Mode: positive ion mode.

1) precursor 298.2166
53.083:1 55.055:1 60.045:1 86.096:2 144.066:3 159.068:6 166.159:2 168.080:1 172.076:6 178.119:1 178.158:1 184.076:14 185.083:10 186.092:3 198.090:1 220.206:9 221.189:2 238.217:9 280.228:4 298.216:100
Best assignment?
C20H28NO+ fits the precursor and fragments; [M+H]+ of C20H27NO. Structure not assigned. RT 7.2 min.
Annotated peaks: m/z 298.216 C20H28NO+ (precursor); m/z 221.189 C15H25O+ loss of C5H3N; m/z 198.090 C13H12NO+; m/z 186.092 C12H12NO+; m/z 185.083 C12H11NO+•; m/z 184.076 C12H10NO+; m/z 178.158 C12H20N+; m/z 172.076 C11H10NO+; m/z 168.080 C12H10N+; m/z 166.159 C11H20N+; m/z 159.068 C10H9NO+•; m/z 86.096 C5H12N+; m/z 60.045 C2H6NO+; m/z 55.055 C4H7+

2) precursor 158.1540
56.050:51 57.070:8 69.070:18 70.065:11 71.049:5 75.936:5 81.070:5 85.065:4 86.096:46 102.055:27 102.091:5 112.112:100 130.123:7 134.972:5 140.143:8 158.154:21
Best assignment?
C9H20NO+; most likely C9H19NO as [M+H]+. No structure assigned. RT 7.4 min.
Annotated peaks: m/z 158.154 C9H20NO+ (precursor); m/z 140.143 C9H18N+ loss of H2O; m/z 130.123 C7H16NO+ loss of C2H4; m/z 112.112 C7H14N+ loss of C2H6O; m/z 102.091 C5H12NO+ loss of C4H8; m/z 86.096 C5H12N+ loss of C4H8O; m/z 85.065 C5H9O+ loss of C4H11N; m/z 81.070 C6H9+ loss of C3H11NO; m/z 71.049 C4H7O+ loss of C5H13N; m/z 70.065 C4H8N+ loss of C5H12O; m/z 69.070 C5H9+ loss of C4H11NO; m/z 57.070 C4H9+; m/z 56.050 C3H6N+

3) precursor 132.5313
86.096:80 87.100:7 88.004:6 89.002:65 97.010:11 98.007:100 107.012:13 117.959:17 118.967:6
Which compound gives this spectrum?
No confident match or formula. RT 7.4 min.

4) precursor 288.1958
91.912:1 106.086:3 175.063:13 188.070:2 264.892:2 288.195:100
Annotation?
Composition C18H26NO2+; not identified further. Likely class: Quinolines and derivatives. RT 7.3 min.
Annotated peaks: m/z 288.195 C18H26NO2+ (precursor); m/z 188.070 C11H10NO2+; m/z 175.063 C10H9NO2+•; m/z 106.086 C4H12NO2+

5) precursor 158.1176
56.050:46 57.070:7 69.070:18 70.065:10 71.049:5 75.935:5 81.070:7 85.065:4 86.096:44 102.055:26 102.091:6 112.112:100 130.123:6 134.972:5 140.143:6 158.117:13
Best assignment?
C8H16NO2+; most likely C8H15NO2 as [M+H]+. No structure assigned. Likely class: Carboxylic acids and derivatives. RT 7.2 min.
Annotated peaks: m/z 158.117 C8H16NO2+ (precursor); m/z 130.123 C7H16NO+ loss of CO; m/z 112.112 C7H14N+ loss of CH2O2; m/z 102.091 C5H12NO+ loss of C3H4O; m/z 102.055 C4H8NO2+ loss of C4H8; m/z 86.096 C5H12N+ loss of C3H4O2; m/z 85.065 C5H9O+ loss of C3H7NO; m/z 81.070 C6H9+ loss of C2H7NO2; m/z 71.049 C4H7O+ loss of C4H9NO; m/z 70.065 C4H8N+ loss of C4H8O2; m/z 69.070 C5H9+ loss of C3H7NO2; m/z 57.070 C4H9+; m/z 56.050 C3H6N+

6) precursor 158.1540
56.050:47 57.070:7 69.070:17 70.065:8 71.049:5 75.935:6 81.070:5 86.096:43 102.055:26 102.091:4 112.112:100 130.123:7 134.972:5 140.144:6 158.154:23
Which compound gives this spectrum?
C9H20NO+; most likely C9H19NO as [M+H]+. No structure assigned. RT 7.2 min.
Annotated peaks: m/z 158.154 C9H20NO+ (precursor); m/z 140.144 C9H18N+ loss of H2O; m/z 130.123 C7H16NO+ loss of C2H4; m/z 112.112 C7H14N+ loss of C2H6O; m/z 102.091 C5H12NO+ loss of C4H8; m/z 86.096 C5H12N+ loss of C4H8O; m/z 81.070 C6H9+ loss of C3H11NO; m/z 71.049 C4H7O+ loss of C5H13N; m/z 70.065 C4H8N+ loss of C5H12O; m/z 69.070 C5H9+ loss of C4H11NO; m/z 57.070 C4H9+; m/z 56.050 C3H6N+

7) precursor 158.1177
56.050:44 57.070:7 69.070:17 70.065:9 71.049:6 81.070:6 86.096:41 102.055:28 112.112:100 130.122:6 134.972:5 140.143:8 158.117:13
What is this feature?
C8H16NO2+; most likely C8H15NO2 as [M+H]+. No structure assigned. Likely class: Carboxylic acids and derivatives. RT 7.4 min.
Annotated peaks: m/z 158.117 C8H16NO2+ (precursor); m/z 130.122 C7H16NO+ loss of CO; m/z 112.112 C7H14N+ loss of CH2O2; m/z 102.055 C4H8NO2+ loss of C4H8; m/z 86.096 C5H12N+ loss of C3H4O2; m/z 81.070 C6H9+ loss of C2H7NO2; m/z 71.049 C4H7O+ loss of C4H9NO; m/z 70.065 C4H8N+ loss of C4H8O2; m/z 69.070 C5H9+ loss of C3H7NO2; m/z 57.070 C4H9+; m/z 56.050 C3H6N+

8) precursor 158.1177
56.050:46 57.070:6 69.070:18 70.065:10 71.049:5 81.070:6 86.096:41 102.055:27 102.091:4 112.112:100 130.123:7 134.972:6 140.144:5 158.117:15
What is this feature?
C8H16NO2+; most likely C8H15NO2 as [M+H]+. No structure assigned. Likely class: Carboxylic acids and derivatives. RT 7.3 min.
Annotated peaks: m/z 158.117 C8H16NO2+ (precursor); m/z 130.123 C7H16NO+ loss of CO; m/z 112.112 C7H14N+ loss of CH2O2; m/z 102.091 C5H12NO+ loss of C3H4O; m/z 102.055 C4H8NO2+ loss of C4H8; m/z 86.096 C5H12N+ loss of C3H4O2; m/z 81.070 C6H9+ loss of C2H7NO2; m/z 71.049 C4H7O+ loss of C4H9NO; m/z 70.065 C4H8N+ loss of C4H8O2; m/z 69.070 C5H9+ loss of C3H7NO2; m/z 57.070 C4H9+; m/z 56.050 C3H6N+

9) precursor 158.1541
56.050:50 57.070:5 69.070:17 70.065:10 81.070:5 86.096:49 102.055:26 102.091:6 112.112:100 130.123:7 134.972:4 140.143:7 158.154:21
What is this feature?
C9H20NO+; most likely C9H19NO as [M+H]+. No structure assigned. RT 7.3 min.
Annotated peaks: m/z 158.154 C9H20NO+ (precursor); m/z 140.143 C9H18N+ loss of H2O; m/z 130.123 C7H16NO+ loss of C2H4; m/z 112.112 C7H14N+ loss of C2H6O; m/z 102.091 C5H12NO+ loss of C4H8; m/z 86.096 C5H12N+ loss of C4H8O; m/z 81.070 C6H9+ loss of C3H11NO; m/z 70.065 C4H8N+ loss of C5H12O; m/z 69.070 C5H9+ loss of C4H11NO; m/z 57.070 C4H9+; m/z 56.050 C3H6N+

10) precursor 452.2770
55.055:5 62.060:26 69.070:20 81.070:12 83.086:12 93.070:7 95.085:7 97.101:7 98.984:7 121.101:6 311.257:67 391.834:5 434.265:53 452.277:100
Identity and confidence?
LPE 16:1, C21H42NO7P, [M+H]+; lysophosphatidylethanolamine by its class-specific fragments. RT 7.2 min.
Annotated peaks: m/z 452.277 C21H43NO7P+ (precursor); m/z 434.265 C21H41NO6P+ loss of H2O; m/z 311.257 C19H35O3+; m/z 121.101 C9H13+; m/z 98.984 H4O4P+; m/z 97.101 C7H13+; m/z 95.085 C7H11+; m/z 93.070 C7H9+; m/z 83.086 C6H11+; m/z 81.070 C6H9+; m/z 69.070 C5H9+; m/z 62.060 C2H8NO+; m/z 55.055 C4H7+

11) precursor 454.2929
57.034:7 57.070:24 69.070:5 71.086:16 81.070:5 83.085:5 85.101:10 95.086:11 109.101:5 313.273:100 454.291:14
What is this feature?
LPE 16:0, C21H44NO7P, [M+H]+; lysophosphatidylethanolamine by its class-specific fragments. RT 7.5 min.
Annotated peaks: m/z 454.291 C21H45NO7P+ (precursor); m/z 313.273 C19H37O3+; m/z 109.101 C8H13+; m/z 95.086 C7H11+; m/z 85.101 C6H13+; m/z 83.085 C6H11+; m/z 81.070 C6H9+; m/z 71.086 C5H11+; m/z 69.070 C5H9+; m/z 57.070 C4H9+; m/z 57.034 C3H5O+

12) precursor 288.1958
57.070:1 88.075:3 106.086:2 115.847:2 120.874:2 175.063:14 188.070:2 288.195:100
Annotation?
Composition C18H26NO2+; not identified further. Likely class: Quinolines and derivatives. RT 7.2 min.
Annotated peaks: m/z 288.195 C18H26NO2+ (precursor); m/z 188.070 C11H10NO2+; m/z 175.063 C10H9NO2+•; m/z 106.086 C4H12NO2+; m/z 88.075 C4H10NO+; m/z 57.070 C4H9+

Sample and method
Sample origin: Pseudomonas aeruginosa
Instrument: Q Exactive
Extract: ethanol
Health: cystic fibrosis clinical isolate
Medium: Lysogeny Broth (LB)
Strain: isolate VVP6
Material: culture
Title: P aeruginosa specialized metabolome
MassIVE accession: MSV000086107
